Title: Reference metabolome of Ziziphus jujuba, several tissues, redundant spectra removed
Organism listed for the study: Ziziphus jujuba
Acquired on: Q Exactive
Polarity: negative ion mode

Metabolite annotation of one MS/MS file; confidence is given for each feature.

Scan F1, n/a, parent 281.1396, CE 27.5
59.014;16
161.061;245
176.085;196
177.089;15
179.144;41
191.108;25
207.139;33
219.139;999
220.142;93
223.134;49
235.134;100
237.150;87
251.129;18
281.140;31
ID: Ion formula C15H21O5-; adduct and structure open. Confidence 1.00.
Fragment ions: m/z 281.140 C15H21O5- precursor; m/z 237.150 C14H21O3-; m/z 235.134 C14H19O3-; m/z 223.134 C13H19O3-; m/z 219.139 C14H19O2-; m/z 179.144 C12H19O-; m/z 176.085 C11H12O2-•; m/z 161.061 C10H9O2-

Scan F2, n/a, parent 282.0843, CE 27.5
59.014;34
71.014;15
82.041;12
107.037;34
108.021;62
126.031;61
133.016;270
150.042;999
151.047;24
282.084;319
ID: C10H13N5O5, seen as [M-H]-. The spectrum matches Guanosine, N=c1nc(O)c2ncn(C3OC(CO)C(O)C3O)c2[nH]1 (MSI level 2). Class: Nucleosides, nucleotides, and analogues / Purine nucleosides.
Fragment ions: m/z 282.084 C10H12N5O5- precursor; m/z 150.042 C5H4N5O- (*n1cnc2c(O)nc(=N)[nH]c21); m/z 126.031 C4H4N3O2-; m/z 108.021 C4H2N3O-; m/z 107.037 C4H3N4-; m/z 82.041 C3H4N3-

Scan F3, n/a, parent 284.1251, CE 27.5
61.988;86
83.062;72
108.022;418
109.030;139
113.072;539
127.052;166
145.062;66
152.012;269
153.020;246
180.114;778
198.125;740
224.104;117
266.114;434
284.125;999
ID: Ion formula C12H18N3O5-; adduct and structure open. Likely class: Carboxylic acids and derivatives. Confidence 1.00.
Fragment ions: m/z 284.125 C12H18N3O5- precursor; m/z 266.114 C12H16N3O4-; m/z 224.104 C10H14N3O3-; m/z 198.125 C9H16N3O2-; m/z 180.114 C9H14N3O-; m/z 153.020 C7H5O4-; m/z 152.012 C7H4O4-•; m/z 145.062 C5H9N2O3-; m/z 127.052 C5H7N2O2-; m/z 113.072 C5H9N2O-; m/z 109.030 C6H5O2-; m/z 108.022 C6H4O2-•; m/z 83.062 C4H7N2-

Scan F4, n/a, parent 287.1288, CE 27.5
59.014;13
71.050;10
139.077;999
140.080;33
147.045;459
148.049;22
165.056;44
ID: Ion formula C17H19O4-; adduct and structure open. Confidence 0.95.
Fragment ions: m/z 165.056 C9H9O3-; m/z 147.045 C9H7O2-; m/z 139.077 C8H11O2-

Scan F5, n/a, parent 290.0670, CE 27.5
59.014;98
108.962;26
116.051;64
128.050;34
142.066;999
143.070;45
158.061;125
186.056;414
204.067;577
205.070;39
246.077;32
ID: Ion C14H12NO6-, likely [M-H]- of C14H13NO6; structure open. Likely class: Indoles and derivatives. Confidence 0.98.
Fragment ions: m/z 204.067 C11H10NO3-; m/z 186.056 C11H8NO2-; m/z 158.061 C10H8NO-; m/z 142.066 C10H8N-; m/z 116.051 C8H6N-; m/z 59.014 C2H3O2-

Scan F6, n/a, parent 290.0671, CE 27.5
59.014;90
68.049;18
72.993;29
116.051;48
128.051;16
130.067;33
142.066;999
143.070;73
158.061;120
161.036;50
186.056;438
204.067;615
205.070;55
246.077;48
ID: Ion C14H12NO6-, likely [M-H]- of C14H13NO6; structure open. Likely class: Indoles and derivatives. Confidence 0.98.
Fragment ions: m/z 246.077 C13H12NO4-; m/z 204.067 C11H10NO3-; m/z 186.056 C11H8NO2-; m/z 158.061 C10H8NO-; m/z 142.066 C10H8N-; m/z 116.051 C8H6N-; m/z 59.014 C2H3O2-

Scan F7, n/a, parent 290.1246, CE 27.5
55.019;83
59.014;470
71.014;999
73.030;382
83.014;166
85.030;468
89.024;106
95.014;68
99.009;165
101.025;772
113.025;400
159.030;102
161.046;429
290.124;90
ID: Ion C12H20NO7-, likely [M-H]- of C12H21NO7; structure open. Confidence 0.99.
Fragment ions: m/z 290.124 C12H20NO7- precursor; m/z 161.046 C6H9O5-; m/z 159.030 C6H7O5-; m/z 113.025 C5H5O3-; m/z 101.025 C4H5O3-; m/z 99.009 C4H3O3-; m/z 95.014 C5H3O2-; m/z 89.024 C3H5O3-; m/z 85.030 C4H5O2-; m/z 83.014 C4H3O2-; m/z 73.030 C3H5O2-; m/z 71.014 C3H3O2-; m/z 59.014 C2H3O2-; m/z 55.019 C3H3O-

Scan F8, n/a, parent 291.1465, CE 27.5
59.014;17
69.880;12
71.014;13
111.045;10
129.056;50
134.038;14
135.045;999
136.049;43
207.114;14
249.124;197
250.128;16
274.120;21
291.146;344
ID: Ion C14H19N4O3-, likely [M-H]- of C14H20N4O3; structure open. Confidence 0.92.
Ranked candidates for C14H20N4O3 [M-H]-: Caffeoylagmatine, NC(N)=NCCCCNC(=O)C=Cc1ccc(O)c(O)c1 12%; COc1cc(C=CC(=O)NCCCN=C(N)N)ccc1O 5%; none of these 83%
Fragment ions: m/z 291.146 C14H19N4O3- precursor; m/z 249.124 C13H17N2O3-; m/z 135.045 C8H7O2-; m/z 129.056 C6H9O3-

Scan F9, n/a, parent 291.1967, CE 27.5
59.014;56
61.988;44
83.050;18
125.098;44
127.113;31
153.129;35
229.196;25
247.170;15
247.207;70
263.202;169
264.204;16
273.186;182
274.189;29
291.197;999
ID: Ion formula C18H27O3-; adduct and structure open. Confidence 1.00.
Fragment ions: m/z 291.197 C18H27O3- precursor; m/z 273.186 C18H25O2-; m/z 263.202 C17H27O2-; m/z 247.207 C17H27O-; m/z 247.170 C16H23O2-; m/z 229.196 C17H25-; m/z 153.129 C10H17O-; m/z 127.113 C8H15O-; m/z 125.098 C8H13O-; m/z 83.050 C5H7O-; m/z 59.014 C2H3O2-

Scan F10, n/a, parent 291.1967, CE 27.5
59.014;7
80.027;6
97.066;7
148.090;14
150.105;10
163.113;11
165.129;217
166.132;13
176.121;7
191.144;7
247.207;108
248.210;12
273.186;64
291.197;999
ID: Ion C18H27O3-, likely [M-H]- of C18H28O3; structure open. Likely class: Fatty Acyls. Confidence 0.99.
Ranked candidates for C18H28O3 [M-H]-: 8-[3-oxo-2-[(E)-pent-2-enyl]cyclopenten-1-yl]octanoic acid, CCC=CCC1=C(CCCCCCCC(=O)O)CCC1=O 28%; 10-OPDA, CCC=CCC1C=CC(=O)C1CCCCCCCC(=O)O 12%; CCCCC=CC1CCC(=O)C1CC=CCCCC(=O)O 4%; none of these 56%
Fragment ions: m/z 291.197 C18H27O3- precursor; m/z 273.186 C18H25O2-; m/z 247.207 C17H27O-; m/z 165.129 C11H17O-; m/z 163.113 C11H15O-

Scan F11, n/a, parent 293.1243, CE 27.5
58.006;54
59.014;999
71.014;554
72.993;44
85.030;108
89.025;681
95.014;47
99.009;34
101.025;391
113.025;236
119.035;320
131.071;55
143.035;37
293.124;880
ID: Ion C12H21O8-, likely [M-H]- of C12H22O8; structure open. Likely class: Fatty Acyls. Confidence 0.99.
Fragment ions: m/z 293.124 C12H21O8- precursor; m/z 131.071 C6H11O3-; m/z 119.035 C4H7O4-; m/z 113.025 C5H5O3-; m/z 101.025 C4H5O3-; m/z 95.014 C5H3O2-; m/z 89.025 C3H5O3-; m/z 85.030 C4H5O2-; m/z 72.993 C2HO3-; m/z 71.014 C3H3O2-; m/z 59.014 C2H3O2-

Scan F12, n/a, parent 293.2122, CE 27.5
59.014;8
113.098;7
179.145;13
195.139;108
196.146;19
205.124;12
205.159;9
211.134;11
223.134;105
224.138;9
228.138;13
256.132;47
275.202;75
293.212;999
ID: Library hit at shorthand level: FA 18:3;O | C18H30O3 | [M-H]-. Belongs to fatty acid.
Fragment ions: m/z 293.212 C18H29O3- precursor; m/z 275.202 C18H27O2-; m/z 223.134 C13H19O3-; m/z 195.139 C12H19O2-; m/z 179.145 C12H19O-; m/z 59.014 C2H3O2-

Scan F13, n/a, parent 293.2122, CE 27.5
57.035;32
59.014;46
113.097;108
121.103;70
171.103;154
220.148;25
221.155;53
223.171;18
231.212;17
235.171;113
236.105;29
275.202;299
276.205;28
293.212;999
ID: Tentative: FA 18:3;O (C18H30O3, [M-H]-). Could also be 9,10-EpODE (LMFA02000015). (fatty acid).
Fragment ions: m/z 293.212 C18H29O3- precursor; m/z 275.202 C18H27O2-; m/z 231.212 C17H27-; m/z 221.155 C14H21O2-; m/z 171.103 C9H15O3-; m/z 121.103 C9H13-

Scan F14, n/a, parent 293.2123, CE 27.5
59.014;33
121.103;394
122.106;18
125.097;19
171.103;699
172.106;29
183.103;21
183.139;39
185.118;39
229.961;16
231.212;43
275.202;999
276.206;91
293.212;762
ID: Lipid FA 18:3;O (C18H30O3, [M-H]-), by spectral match. (fatty acid).
Fragment ions: m/z 293.212 C18H29O3- precursor; m/z 275.202 C18H27O2-; m/z 231.212 C17H27-; m/z 185.118 C10H17O3-; m/z 171.103 C9H15O3-; m/z 121.103 C9H13-; m/z 59.014 C2H3O2-

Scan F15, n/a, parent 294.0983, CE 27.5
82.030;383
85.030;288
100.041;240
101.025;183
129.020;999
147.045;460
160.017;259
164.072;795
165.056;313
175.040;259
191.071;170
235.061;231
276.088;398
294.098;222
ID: Ion C14H16NO6-, likely [M-H]- of C14H17NO6; structure open. Likely class: Carboxylic acids and derivatives. Confidence 0.95.
Ranked candidates for C14H17NO6 [M-H]-: 2-[[(1R)-1-carboxy-2-phenylethyl]amino]pentanedioic acid, O=C(O)CCC(NC(Cc1ccccc1)C(=O)O)C(=O)O 12%; O=C(CCC(O)C(=O)O)NC(Cc1ccccc1)C(=O)O (in silico) 4%; none of these 84%
Fragment ions: m/z 294.098 C14H16NO6- precursor; m/z 276.088 C14H14NO5-; m/z 235.061 C12H11O5-; m/z 191.071 C11H11O3-; m/z 175.040 C10H7O3-; m/z 165.056 C9H9O3-; m/z 164.072 C9H10NO2-; m/z 147.045 C9H7O2-; m/z 129.020 C5H5O4-; m/z 101.025 C4H5O3-; m/z 100.041 C4H6NO2-; m/z 85.030 C4H5O2-; m/z 82.030 C4H4NO-

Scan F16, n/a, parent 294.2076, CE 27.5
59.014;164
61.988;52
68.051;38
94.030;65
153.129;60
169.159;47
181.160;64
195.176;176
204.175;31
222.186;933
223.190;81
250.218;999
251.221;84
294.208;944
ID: Ion C17H28NO3-, likely [M-H]- of C17H29NO3; structure open. Confidence 0.99.
Fragment ions: m/z 294.208 C17H28NO3- precursor; m/z 250.218 C16H28NO-; m/z 222.186 C14H24NO-; m/z 195.176 C13H23O-; m/z 181.160 C12H21O-; m/z 169.159 C11H21O-; m/z 153.129 C10H17O-; m/z 94.030 C5H4NO-; m/z 59.014 C2H3O2-

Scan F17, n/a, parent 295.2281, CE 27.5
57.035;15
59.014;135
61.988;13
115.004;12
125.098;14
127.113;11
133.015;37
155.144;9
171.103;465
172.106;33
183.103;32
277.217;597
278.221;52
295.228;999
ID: FA 18:2;O, C18H32O3, [M-H]- (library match). Compound class: fatty acid.
Fragment ions: m/z 295.228 C18H31O3- precursor; m/z 277.217 C18H29O2-; m/z 171.103 C9H15O3-; m/z 59.014 C2H3O2-

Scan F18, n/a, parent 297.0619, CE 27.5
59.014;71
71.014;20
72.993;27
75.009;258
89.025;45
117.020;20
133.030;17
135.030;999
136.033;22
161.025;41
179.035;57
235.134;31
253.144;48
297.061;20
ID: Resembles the [M-H]- spectrum of 2-[(E)-3-(3,4-dihydroxyphenyl)prop-2-enoyl]oxy-3,4-dihydroxy-2-methylbutanoic acid (CC(OC(=O)C=Cc1ccc(O)c(O)c1)(C(=O)O)C(O)CO, m/z 311.0772); the precursor differs by -CH2. Formula C13H14O8, [M-H]-. Likely change: one CH2 fewer (demethylated form or lower homolog). The scaffold is a hypothesis.
Fragment ions: m/z 297.061 C13H13O8- precursor; m/z 179.035 C9H7O4-; m/z 161.025 C9H5O3-; m/z 135.030 C4H7O5-; m/z 133.030 C8H5O2-; m/z 89.025 C3H5O3-; m/z 75.009 C2H3O3-; m/z 72.993 C2HO3-; m/z 71.014 C3H3O2-; m/z 59.014 C2H3O2-

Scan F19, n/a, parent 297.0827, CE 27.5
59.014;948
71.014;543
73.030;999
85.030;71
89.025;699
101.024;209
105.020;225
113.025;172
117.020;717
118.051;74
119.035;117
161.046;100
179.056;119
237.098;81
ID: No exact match. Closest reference: Trehalose, OCC1OC(OC2OC(CO)C(O)C(O)C2O)C(O)C(O)C1O ([M-H]- 341.1089), shifted by -44.0262 (-C2H4O). So [M-H]- of C10H18O10. Treat the relationship as a lead only.
Fragment ions: m/z 179.056 C6H11O6-; m/z 161.046 C6H9O5-; m/z 119.035 C4H7O4-; m/z 117.020 C4H5O4-; m/z 113.025 C5H5O3-; m/z 105.020 C3H5O4-; m/z 101.024 C4H5O3-; m/z 89.025 C3H5O3-; m/z 85.030 C4H5O2-; m/z 73.030 C3H5O2-; m/z 71.014 C3H3O2-; m/z 59.014 C2H3O2-

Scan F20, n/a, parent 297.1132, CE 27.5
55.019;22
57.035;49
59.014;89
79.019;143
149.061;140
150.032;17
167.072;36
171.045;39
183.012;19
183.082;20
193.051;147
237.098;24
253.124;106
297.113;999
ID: Ion C18H17O4-, likely [M-H]- of C18H18O4; structure open. Confidence 1.00.
Ranked candidates for C18H18O4 [M-H]-: CC1=C(O)C2=C(OC(c3ccccc3)CC2=O)C(C)(C)C1=O 20%; CC1=C(O)C(C)(C)C(=O)C2=C1OC(c1ccccc1)CC2=O 11%; none of these 69%
Fragment ions: m/z 297.113 C18H17O4- precursor; m/z 253.124 C17H17O2-; m/z 193.051 C10H9O4-; m/z 183.082 C13H11O-; m/z 171.045 C11H7O2-; m/z 167.072 C9H11O3-; m/z 150.032 C8H6O3-•; m/z 149.061 C9H9O2-; m/z 79.019 C5H3O-; m/z 59.014 C2H3O2-; m/z 57.035 C3H5O-; m/z 55.019 C3H3O-

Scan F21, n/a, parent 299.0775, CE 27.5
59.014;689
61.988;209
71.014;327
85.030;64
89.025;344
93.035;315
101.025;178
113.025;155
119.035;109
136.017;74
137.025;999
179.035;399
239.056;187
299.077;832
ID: Ion formula C13H15O8-; adduct and structure open. Confidence 1.00.
Fragment ions: m/z 299.077 C13H15O8- precursor; m/z 239.056 C11H11O6-; m/z 179.035 C9H7O4-; m/z 137.025 C7H5O3-; m/z 119.035 C4H7O4-; m/z 113.025 C5H5O3-; m/z 101.025 C4H5O3-; m/z 93.035 C6H5O-; m/z 89.025 C3H5O3-; m/z 85.030 C4H5O2-; m/z 71.014 C3H3O2-; m/z 59.014 C2H3O2-

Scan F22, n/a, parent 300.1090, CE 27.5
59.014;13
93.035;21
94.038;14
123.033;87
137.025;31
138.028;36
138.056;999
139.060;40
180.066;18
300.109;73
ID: Ion C13H18NO7-, likely [M-H]- of C13H19NO7; structure open. Confidence 0.99.
Ranked candidates for C13H19NO7 [M-H]-: CCC1=C(C)C(=O)N(C2OC(CO)C(O)C(O)C2O)C1=O 33%; none of these 67%
Fragment ions: m/z 300.109 C13H18NO7- precursor; m/z 138.056 C7H8NO2-

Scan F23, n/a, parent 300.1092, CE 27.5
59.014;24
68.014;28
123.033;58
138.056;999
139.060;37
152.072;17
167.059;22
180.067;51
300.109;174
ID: Ion C13H18NO7-, likely [M-H]- of C13H19NO7; structure open. Confidence 0.99.
Ranked candidates for C13H19NO7 [M-H]-: CCC1=C(C)C(=O)N(C2OC(CO)C(O)C(O)C2O)C1=O 33%; none of these 67%
Fragment ions: m/z 300.109 C13H18NO7- precursor; m/z 180.067 C9H10NO3-; m/z 138.056 C7H8NO2-

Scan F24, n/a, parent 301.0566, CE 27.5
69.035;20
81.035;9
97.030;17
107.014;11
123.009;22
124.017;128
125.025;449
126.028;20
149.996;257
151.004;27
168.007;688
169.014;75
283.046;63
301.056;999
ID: Ion C12H13O9-, likely [M-H]- of C12H14O9; structure open. Confidence 0.99.
Fragment ions: m/z 301.056 C12H13O9- precursor; m/z 283.046 C12H11O8-; m/z 169.014 C7H5O5-; m/z 168.007 C7H4O5-•; m/z 125.025 C6H5O3-; m/z 124.017 C6H4O3-•

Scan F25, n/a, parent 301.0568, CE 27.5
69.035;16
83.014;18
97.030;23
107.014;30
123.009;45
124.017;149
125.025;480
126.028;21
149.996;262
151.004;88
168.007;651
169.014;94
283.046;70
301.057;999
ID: Ion C12H13O9-, likely [M-H]- of C12H14O9; structure open. Confidence 0.99.
Fragment ions: m/z 301.057 C12H13O9- precursor; m/z 283.046 C12H11O8-; m/z 169.014 C7H5O5-; m/z 168.007 C7H4O5-•; m/z 125.025 C6H5O3-; m/z 124.017 C6H4O3-•

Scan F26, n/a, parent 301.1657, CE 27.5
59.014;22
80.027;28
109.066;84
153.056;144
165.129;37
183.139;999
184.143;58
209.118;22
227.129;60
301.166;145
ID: Ion C15H25O6-, likely [M-H]- of C15H26O6; structure open. Confidence 0.97.
Fragment ions: m/z 301.166 C15H25O6- precursor; m/z 227.129 C12H19O4-; m/z 183.139 C11H19O2-; m/z 153.056 C8H9O3-; m/z 109.066 C7H9O-

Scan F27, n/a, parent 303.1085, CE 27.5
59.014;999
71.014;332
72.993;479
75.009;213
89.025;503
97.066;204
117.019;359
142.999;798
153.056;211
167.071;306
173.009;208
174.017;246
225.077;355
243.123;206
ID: Ion formula C13H19O8-; adduct and structure open. Confidence 0.98.
Fragment ions: m/z 225.077 C11H13O5-; m/z 174.017 C6H6O6-•; m/z 173.009 C6H5O6-; m/z 167.071 C9H11O3-; m/z 153.056 C8H9O3-; m/z 142.999 C5H3O5-; m/z 117.019 C4H5O4-; m/z 97.066 C6H9O-; m/z 89.025 C3H5O3-; m/z 75.009 C2H3O3-; m/z 72.993 C2HO3-; m/z 71.014 C3H3O2-; m/z 59.014 C2H3O2-

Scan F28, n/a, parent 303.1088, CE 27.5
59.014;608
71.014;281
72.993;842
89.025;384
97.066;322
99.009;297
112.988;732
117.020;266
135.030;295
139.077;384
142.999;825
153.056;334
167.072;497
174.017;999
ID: Ion formula C13H19O8-; adduct and structure open. Confidence 0.98.
Fragment ions: m/z 174.017 C6H6O6-•; m/z 167.072 C9H11O3-; m/z 153.056 C8H9O3-; m/z 142.999 C5H3O5-; m/z 139.077 C8H11O2-; m/z 135.030 C4H7O5-; m/z 117.020 C4H5O4-; m/z 112.988 C4HO4-; m/z 99.009 C4H3O3-; m/z 97.066 C6H9O-; m/z 89.025 C3H5O3-; m/z 72.993 C2HO3-; m/z 71.014 C3H3O2-; m/z 59.014 C2H3O2-

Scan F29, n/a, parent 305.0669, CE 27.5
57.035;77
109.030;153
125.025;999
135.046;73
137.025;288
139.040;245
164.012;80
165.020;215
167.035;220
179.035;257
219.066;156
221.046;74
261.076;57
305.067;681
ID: Putatively Epigallocatechin (C15H14O7, [M-H]-): Oc1cc(O)c2c(c1)OC(c1cc(O)c(O)c(O)c1)C(O)C2. Class: Flavonoids.
Fragment ions: m/z 305.067 C15H13O7- precursor; m/z 221.046 C11H9O5-; m/z 219.066 C12H11O4-; m/z 179.035 C9H7O4- (*C1Oc2cc(O)cc(O)c2CC1O); m/z 167.035 C8H7O4-; m/z 165.020 C8H5O4-; m/z 139.040 C7H7O3-; m/z 137.025 C7H5O3-; m/z 135.046 C8H7O2-; m/z 125.025 C6H5O3- (*c1cc(O)c(O)c(O)c1); m/z 109.030 C6H5O2-; m/z 57.035 C3H5O-

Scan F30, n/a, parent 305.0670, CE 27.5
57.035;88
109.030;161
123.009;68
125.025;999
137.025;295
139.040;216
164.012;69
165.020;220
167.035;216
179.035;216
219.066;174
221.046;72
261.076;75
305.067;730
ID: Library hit: Epigallocatechin; C15H14O7; [M-H]-; Oc1cc(O)c2c(c1)OC(c1cc(O)c(O)c(O)c1)C(O)C2. (Phenylpropanoids and polyketides > Flavonoids).
Fragment ions: m/z 305.067 C15H13O7- precursor; m/z 261.076 C14H13O5-; m/z 221.046 C11H9O5-; m/z 219.066 C12H11O4-; m/z 179.035 C9H7O4- (*C1Oc2cc(O)cc(O)c2CC1O); m/z 167.035 C8H7O4-; m/z 165.020 C8H5O4-; m/z 139.040 C7H7O3-; m/z 137.025 C7H5O3-; m/z 125.025 C6H5O3- (*c1cc(O)c(O)c(O)c1); m/z 109.030 C6H5O2-; m/z 57.035 C3H5O-

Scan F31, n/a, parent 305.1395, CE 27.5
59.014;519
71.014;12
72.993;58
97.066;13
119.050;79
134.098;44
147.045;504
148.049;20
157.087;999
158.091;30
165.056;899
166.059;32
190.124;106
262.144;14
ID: Ion formula C17H21O5-; adduct and structure open. Confidence 0.98.
Fragment ions: m/z 165.056 C9H9O3-; m/z 157.087 C8H13O3-; m/z 147.045 C9H7O2-; m/z 119.050 C8H7O-; m/z 72.993 C2HO3-; m/z 59.014 C2H3O2-

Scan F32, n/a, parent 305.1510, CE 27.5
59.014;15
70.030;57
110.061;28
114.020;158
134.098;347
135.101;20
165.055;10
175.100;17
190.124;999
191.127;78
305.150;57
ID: Ion C16H21N2O4-, likely [M-H]- of C16H22N2O4; structure open. Confidence 0.98.
Fragment ions: m/z 305.150 C16H21N2O4- precursor; m/z 190.124 C12H16NO-; m/z 134.098 C9H12N-; m/z 114.020 C4H4NO3-; m/z 70.030 C3H4NO-

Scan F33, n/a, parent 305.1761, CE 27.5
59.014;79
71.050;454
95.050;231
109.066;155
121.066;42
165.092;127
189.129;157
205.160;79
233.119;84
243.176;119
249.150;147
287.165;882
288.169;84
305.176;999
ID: Ion C18H25O4-, likely [M-H]- of C18H26O4; structure open. Confidence 0.99.
Ranked candidates for C18H26O4 [M-H]-: CCC(O)C=CC1C(=O)C=CC1CC=CCCCCC(=O)O 9%; CCC(=O)C=CC1=C(CCCCCCCC(=O)O)C(=O)CC1 (in silico) 5%; none of these 86%
Fragment ions: m/z 305.176 C18H25O4- precursor; m/z 287.165 C18H23O3-; m/z 249.150 C15H21O3-; m/z 243.176 C17H23O-; m/z 233.119 C14H17O3-; m/z 205.160 C14H21O-; m/z 189.129 C13H17O-; m/z 165.092 C10H13O2-; m/z 121.066 C8H9O-; m/z 109.066 C7H9O-; m/z 95.050 C6H7O-; m/z 71.050 C4H7O-; m/z 59.014 C2H3O2-
